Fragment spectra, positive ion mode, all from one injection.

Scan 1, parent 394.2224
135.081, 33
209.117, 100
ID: Bisphenol A bis(2,3-dihydroxypropyl) ether, CC(C)(c1ccc(OCC(O)CO)cc1)c1ccc(OCC(O)CO)cc1; C21H28O6, [M+NH4]+. No standard was run. Retention time: 4.1 min.
Fragment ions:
  m/z 135.081 C9H11O+
  m/z 209.117 C12H17O3+
Chance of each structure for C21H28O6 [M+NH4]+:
  Bisphenol A bis(2,3-dihydroxypropyl) ether, CC(C)(c1ccc(OCC(O)CO)cc1)c1ccc(OCC(O)CO)cc1: 0.93
  something else: 0.07

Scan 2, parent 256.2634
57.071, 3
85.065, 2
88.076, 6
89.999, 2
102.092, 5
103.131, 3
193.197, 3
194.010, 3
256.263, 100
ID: Ion formula C16H34NO+; adduct and structure open. Retention time: 4.0 min.
Fragment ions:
  m/z 57.071 C4H9+
  m/z 85.065 C5H9O+
  m/z 88.076 C4H10NO+
  m/z 102.092 C5H12NO+
  m/z 256.263 C16H34NO+ (precursor)
Chance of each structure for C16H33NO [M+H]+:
  4-Dodecylmorpholine, CCCCCCCCCCCCN1CCOCC1: 0.24
  Palmitamide, CCCCCCCCCCCCCCCC(N)=O: 0.13
  something else: 0.63

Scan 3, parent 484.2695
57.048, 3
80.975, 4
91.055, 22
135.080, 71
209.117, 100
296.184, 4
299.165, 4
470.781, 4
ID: Ion C28H38NO6+, likely [M+NH4]+ of C28H34O6; structure open. Class: Benzene and substituted derivatives. Retention time: 4.1 min.
Fragment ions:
  m/z 91.055 C7H7+
  m/z 135.080 C9H11O+
  m/z 209.117 C12H17O3+
  m/z 299.165 C19H23O3+
Chance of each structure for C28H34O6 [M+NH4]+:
  CC(C)(c1ccc(OCC(O)CO)cc1)c1ccc(OCC(O)COCc2ccccc2)cc1 (in silico): 0.22
  something else: 0.78

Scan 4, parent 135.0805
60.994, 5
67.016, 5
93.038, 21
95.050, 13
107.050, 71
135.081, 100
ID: Ion formula C9H11O+; adduct and structure open. Retention time: 4.1 min.
Fragment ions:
  m/z 95.050 C6H7O+ (C3H4 lost)
  m/z 107.050 C7H7O+ (C2H4 lost)
  m/z 135.081 C9H11O+ (precursor)
Chance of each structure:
  1-phenoxypropan-2-ol, CC(O)COc1ccccc1 as [M+H-H2O]+: 0.15
  anol, CC=Cc1ccc(O)cc1 as [M+H]+: 0.05
  something else: 0.80

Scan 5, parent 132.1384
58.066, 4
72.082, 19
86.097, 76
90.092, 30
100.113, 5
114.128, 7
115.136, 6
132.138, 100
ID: Ion formula C7H18NO+; adduct and structure open. Retention time: 4.0 min.
Fragment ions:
  m/z 58.066 C3H8N+ (C4H10O lost)
  m/z 72.082 C4H10N+ (C3H8O lost)
  m/z 86.097 C5H12N+ (C2H6O lost)
  m/z 90.092 C4H12NO+ (C3H6 lost)
  m/z 100.113 C6H14N+ (CH4O lost)
  m/z 114.128 C7H16N+ (H2O lost)
  m/z 132.138 C7H18NO+ (precursor)

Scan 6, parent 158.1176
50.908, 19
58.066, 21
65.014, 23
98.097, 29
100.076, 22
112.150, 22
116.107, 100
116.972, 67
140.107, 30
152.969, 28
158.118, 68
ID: Ion formula C8H16NO2+; adduct and structure open. Retention time: 3.9 min.
Fragment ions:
  m/z 58.066 C3H8N+
  m/z 98.097 C6H12N+ (C2H4O2 lost)
  m/z 100.076 C5H10NO+ (C3H6O lost)
  m/z 116.107 C6H14NO+ (C2H2O lost)
  m/z 140.107 C8H14NO+ (H2O lost)
  m/z 158.118 C8H16NO2+ (precursor)

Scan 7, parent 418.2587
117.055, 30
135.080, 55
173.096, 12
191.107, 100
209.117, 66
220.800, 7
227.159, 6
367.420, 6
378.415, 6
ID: Ion C24H36NO5+, likely [M+NH4]+ of C24H32O5; structure open. Retention time: 4.1 min.
Fragment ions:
  m/z 117.055 C5H9O3+
  m/z 135.080 C9H11O+
  m/z 173.096 C12H13O+
  m/z 191.107 C12H15O2+
  m/z 209.117 C12H17O3+
Chance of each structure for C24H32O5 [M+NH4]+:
  CCCOCC(O)COc1ccc(C(C)(C)c2ccc(OCC3CO3)cc2)cc1: 0.27
  CC(C)OCC(O)COc1ccc(C(C)(C)c2ccc(OCC3CO3)cc2)cc1 (in silico): 0.16
  something else: 0.57

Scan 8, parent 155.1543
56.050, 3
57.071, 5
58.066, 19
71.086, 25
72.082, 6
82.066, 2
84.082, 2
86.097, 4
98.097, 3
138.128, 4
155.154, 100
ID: Ion C9H19N2+, likely [M+H]+ of C9H18N2; structure open. Retention time: 3.9 min.
Fragment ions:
  m/z 56.050 C3H6N+ (C6H13N lost)
  m/z 57.071 C4H9+ (C5H10N2 lost)
  m/z 58.066 C3H8N+ (C6H11N lost)
  m/z 71.086 C5H11+ (C4H8N2 lost)
  m/z 72.082 C4H10N+ (C5H9N lost)
  m/z 82.066 C5H8N+ (C4H11N lost)
  m/z 84.082 C5H10N+ (C4H9N lost)
  m/z 86.097 C5H12N+ (C4H7N lost)
  m/z 98.097 C6H12N+ (C3H7N lost)
  m/z 138.128 C9H16N+ (NH3 lost)
  m/z 155.154 C9H19N2+ (precursor)

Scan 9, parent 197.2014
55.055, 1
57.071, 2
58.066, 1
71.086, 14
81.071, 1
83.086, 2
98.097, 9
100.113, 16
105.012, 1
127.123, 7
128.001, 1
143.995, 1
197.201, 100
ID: Ion formula C12H25N2+; adduct and structure open. Retention time: 4.1 min.
Fragment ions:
  m/z 55.055 C4H7+
  m/z 57.071 C4H9+
  m/z 58.066 C3H8N+
  m/z 71.086 C5H11+
  m/z 81.071 C6H9+
  m/z 83.086 C6H11+
  m/z 98.097 C6H12N+ (C6H13N lost)
  m/z 100.113 C6H14N+ (C6H11N lost)
  m/z 127.123 C7H15N2+ (C5H10 lost)
  m/z 197.201 C12H25N2+ (precursor)

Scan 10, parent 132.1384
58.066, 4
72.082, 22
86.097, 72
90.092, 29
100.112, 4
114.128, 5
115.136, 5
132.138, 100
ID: Ion formula C7H18NO+; adduct and structure open. Class: Organonitrogen compounds. Retention time: 4.1 min.
Fragment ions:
  m/z 58.066 C3H8N+ (C4H10O lost)
  m/z 72.082 C4H10N+ (C3H8O lost)
  m/z 86.097 C5H12N+ (C2H6O lost)
  m/z 90.092 C4H12NO+ (C3H6 lost)
  m/z 100.112 C6H14N+ (CH4O lost)
  m/z 114.128 C7H16N+ (H2O lost)
  m/z 132.138 C7H18NO+ (precursor)

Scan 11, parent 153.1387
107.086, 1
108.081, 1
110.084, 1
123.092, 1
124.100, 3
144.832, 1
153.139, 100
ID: Ion formula C9H17N2+; adduct and structure open. Retention time: 4.0 min.
Fragment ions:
  m/z 107.086 C8H11+ (CH6N2 lost)
  m/z 108.081 C7H10N+ (C2H7N lost)
  m/z 123.092 C7H11N2+ (C2H6 lost)
  m/z 153.139 C9H17N2+ (precursor)

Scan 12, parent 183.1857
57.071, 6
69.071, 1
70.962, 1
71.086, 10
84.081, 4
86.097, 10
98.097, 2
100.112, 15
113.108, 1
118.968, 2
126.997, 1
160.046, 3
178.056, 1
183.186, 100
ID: Ion formula C11H23N2+; adduct and structure open. Retention time: 4.1 min.
Fragment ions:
  m/z 57.071 C4H9+
  m/z 69.071 C5H9+
  m/z 71.086 C5H11+
  m/z 84.081 C5H10N+ (C6H13N lost)
  m/z 86.097 C5H12N+ (C6H11N lost)
  m/z 98.097 C6H12N+ (C5H11N lost)
  m/z 100.112 C6H14N+ (C5H9N lost)
  m/z 113.108 C6H13N2+ (C5H10 lost)
  m/z 183.186 C11H23N2+ (precursor)

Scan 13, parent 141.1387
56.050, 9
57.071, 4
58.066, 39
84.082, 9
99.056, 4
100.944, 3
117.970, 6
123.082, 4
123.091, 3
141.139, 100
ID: Ion formula C8H17N2+; adduct and structure open. Retention time: 4.0 min.
Fragment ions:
  m/z 56.050 C3H6N+ (C5H11N lost)
  m/z 57.071 C4H9+ (C4H8N2 lost)
  m/z 58.066 C3H8N+ (C5H9N lost)
  m/z 84.082 C5H10N+ (C3H7N lost)
  m/z 141.139 C8H17N2+ (precursor)

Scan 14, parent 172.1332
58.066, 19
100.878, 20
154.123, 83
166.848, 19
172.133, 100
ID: Ion formula C9H18NO2+; adduct and structure open. Retention time: 4.2 min.
Fragment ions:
  m/z 58.066 C3H8N+
  m/z 154.123 C9H16NO+ (H2O lost)
  m/z 172.133 C9H18NO2+ (precursor)

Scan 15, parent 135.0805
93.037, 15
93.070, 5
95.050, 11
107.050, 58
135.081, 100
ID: Ion formula C9H11O+; adduct and structure open. Retention time: 3.9 min.
Fragment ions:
  m/z 93.070 C7H9+ (C2H2O lost)
  m/z 95.050 C6H7O+ (C3H4 lost)
  m/z 107.050 C7H7O+ (C2H4 lost)
  m/z 135.081 C9H11O+ (precursor)
Chance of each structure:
  1-phenoxypropan-2-ol, CC(O)COc1ccccc1 as [M+H-H2O]+: 0.15
  anol, CC=Cc1ccc(O)cc1 as [M+H]+: 0.05
  something else: 0.80

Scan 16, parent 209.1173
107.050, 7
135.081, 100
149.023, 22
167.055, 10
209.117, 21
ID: Ion formula C12H17O3+; adduct and structure open. May be an in-source fragment. Retention time: 4.1 min.
Fragment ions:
  m/z 107.050 C7H7O+
  m/z 135.081 C9H11O+ (C3H6O2 lost)
  m/z 209.117 C12H17O3+ (precursor)

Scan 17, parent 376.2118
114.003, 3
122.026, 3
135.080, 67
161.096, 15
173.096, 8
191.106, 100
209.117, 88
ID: C21H26O5, seen as [M+NH4]+. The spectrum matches Bisphenol A (2,3-dihydroxypropyl) glycidyl ether, CC(C)(c1ccc(OCC(O)CO)cc1)c1ccc(OCC2CO2)cc1 (MSI level 2). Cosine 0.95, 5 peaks. Retention time: 4.0 min.
Fragment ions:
  m/z 135.080 C9H11O+
  m/z 161.096 C11H13O+
  m/z 173.096 C12H13O+
  m/z 191.106 C12H15O2+
  m/z 209.117 C12H17O3+

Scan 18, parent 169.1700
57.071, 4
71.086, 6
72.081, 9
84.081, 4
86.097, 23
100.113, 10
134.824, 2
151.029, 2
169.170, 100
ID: Ion formula C10H21N2+; adduct and structure open. Retention time: 4.1 min.
Fragment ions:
  m/z 57.071 C4H9+
  m/z 71.086 C5H11+ (C5H10N2 lost)
  m/z 72.081 C4H10N+ (C6H11N lost)
  m/z 84.081 C5H10N+ (C5H11N lost)
  m/z 86.097 C5H12N+ (C5H9N lost)
  m/z 100.113 C6H14N+ (C4H7N lost)
  m/z 169.170 C10H21N2+ (precursor)

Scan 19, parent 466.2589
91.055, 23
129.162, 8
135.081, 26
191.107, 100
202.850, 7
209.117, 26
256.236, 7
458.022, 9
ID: Ion C28H36NO5+, likely [M+NH4]+ of C28H32O5; structure open. Retention time: 4.2 min.
Fragment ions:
  m/z 91.055 C7H7+
  m/z 135.081 C9H11O+
  m/z 191.107 C12H15O2+
  m/z 209.117 C12H17O3+
Chance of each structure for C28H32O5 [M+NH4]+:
  CC(C)(c1ccc(OCC(O)COCc2ccccc2)cc1)c1ccc(OCC2CO2)cc1 (in silico): 0.19
  something else: 0.81

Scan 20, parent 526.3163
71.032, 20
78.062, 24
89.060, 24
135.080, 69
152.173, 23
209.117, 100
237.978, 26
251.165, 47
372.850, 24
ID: Ion C31H44NO6+, likely [M+NH4]+ of C31H40O6; structure open. Retention time: 4.2 min.
Fragment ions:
  m/z 135.080 C9H11O+
  m/z 209.117 C12H17O3+
  m/z 251.165 C15H23O3+

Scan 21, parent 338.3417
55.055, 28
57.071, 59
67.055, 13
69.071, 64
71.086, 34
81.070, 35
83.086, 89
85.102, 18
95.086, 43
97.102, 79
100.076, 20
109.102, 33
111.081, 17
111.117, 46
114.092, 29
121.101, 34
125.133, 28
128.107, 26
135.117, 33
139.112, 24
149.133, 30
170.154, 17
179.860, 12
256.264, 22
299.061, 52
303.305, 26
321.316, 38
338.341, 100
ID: C22H43NO, seen as [M+H]+: FA 22:1 amide. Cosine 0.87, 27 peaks. Retention time: 3.9 min.
Fragment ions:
  m/z 55.055 C4H7+
  m/z 57.071 C4H9+
  m/z 67.055 C5H7+
  m/z 69.071 C5H9+
  m/z 71.086 C5H11+
  m/z 81.070 C6H9+
  m/z 83.086 C6H11+
  m/z 85.102 C6H13+
  m/z 95.086 C7H11+
  m/z 97.102 C7H13+
  m/z 100.076 C5H10NO+
  m/z 109.102 C8H13+
  m/z 111.081 C7H11O+
  m/z 111.117 C8H15+
  m/z 114.092 C6H12NO+
  m/z 121.101 C9H13+
  m/z 125.133 C9H17+
  m/z 128.107 C7H14NO+
  m/z 135.117 C10H15+
  m/z 139.112 C9H15O+
  m/z 149.133 C11H17+
  m/z 170.154 C10H20NO+
  m/z 303.305 C22H39+ (H2O + NH3 lost)
  m/z 321.316 C22H41O+ (NH3 lost)
  m/z 338.341 C22H44NO+ (precursor)

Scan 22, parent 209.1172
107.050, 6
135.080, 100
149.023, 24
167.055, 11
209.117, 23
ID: Ion formula C12H17O3+; adduct and structure open. May be an in-source fragment. Retention time: 4.0 min.
Fragment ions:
  m/z 107.050 C7H7O+
  m/z 135.080 C9H11O+ (C3H6O2 lost)
  m/z 209.117 C12H17O3+ (precursor)

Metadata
Source: Homo sapiens
MS platform: Thermo Scientific Q Exactive Orbitrap
Clinical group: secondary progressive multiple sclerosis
Time: run-in end (before transplantation)
Method: lipidomics positive mode
Material: cerebrospinal fluid
Treatment: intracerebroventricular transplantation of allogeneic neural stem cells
This injection: time group: REND
Study: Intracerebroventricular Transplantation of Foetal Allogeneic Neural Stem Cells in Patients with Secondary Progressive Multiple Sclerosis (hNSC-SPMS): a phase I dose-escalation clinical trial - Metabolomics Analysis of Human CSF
